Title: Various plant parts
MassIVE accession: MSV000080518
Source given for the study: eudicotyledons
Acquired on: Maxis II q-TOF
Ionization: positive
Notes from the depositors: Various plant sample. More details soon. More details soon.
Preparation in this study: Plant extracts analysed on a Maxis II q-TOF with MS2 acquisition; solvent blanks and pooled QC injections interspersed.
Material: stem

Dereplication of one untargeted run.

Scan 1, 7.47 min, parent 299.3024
S (over 30%):
282.277 [C18H36NO+ (NH3 lost)]
M (5 to 30%):
83.087,97.102 [C7H13+],114.092 [C6H12NO+],121.103 [C9H13+],135.119,149.131 [C11H17+],247.241,265.252,283.281
ID: Composition C18H39N2O+; not identified further. Confidence 0.94.

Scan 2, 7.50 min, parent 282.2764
S (over 30%):
247.240 [C18H31+ (H2O + NH3 lost)],265.250 [C18H33O+ (NH3 lost)],282.277 [precursor]
M (5 to 30%):
83.087 [C6H11+],97.101 [C7H13+],111.117 [C8H15+],114.090 [C6H12NO+],121.101 [C9H13+],135.115 [C10H15+],149.131 [C11H17+]
ID: Composition C18H36NO+; not identified further. Class: Fatty Acyls. Confidence 1.00.

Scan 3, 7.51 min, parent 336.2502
S (over 30%):
336.252 [precursor]
M (5 to 30%):
224.127 [C12H18NO3+]
W (up to 5%):
225.129
ID: Composition C20H34NO3+; not identified further. Confidence 0.99.

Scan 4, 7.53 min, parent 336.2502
S (over 30%):
336.253 [precursor]
M (5 to 30%):
224.127 [C12H18NO3+]
W (up to 5%):
225.133
ID: Composition C20H34NO3+; not identified further. Confidence 0.99.

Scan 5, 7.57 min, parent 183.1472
S (over 30%):
72.083,156.136 [C9H18NO+ (HCN lost)],183.147 [precursor]
M (5 to 30%):
139.087 [C7H11N2O+ (C3H8 lost)],157.138,166.092
W (up to 5%):
72.107,131.072,159.971,159.992
ID: Ion C10H19N2O+, likely [M+H]+ of C10H18N2O; structure open. Confidence 0.95.
Chance of each structure: N-(1-cyano-2-methylpropyl)-3-methylbutanamide, CC(C)CC(=O)NC(C#N)C(C)C as [M+H]+: 0.08; Valrocemide, CCCC(CCC)C(=O)NCC(N)=O as [M+H-H2O]+: 0.04; N-(1-cyano-2-methylpropyl)-2,2-dimethylpropanamide, CC(C)C(C#N)NC(=O)C(C)(C)C as [M+H]+: 0.04; other: 0.84
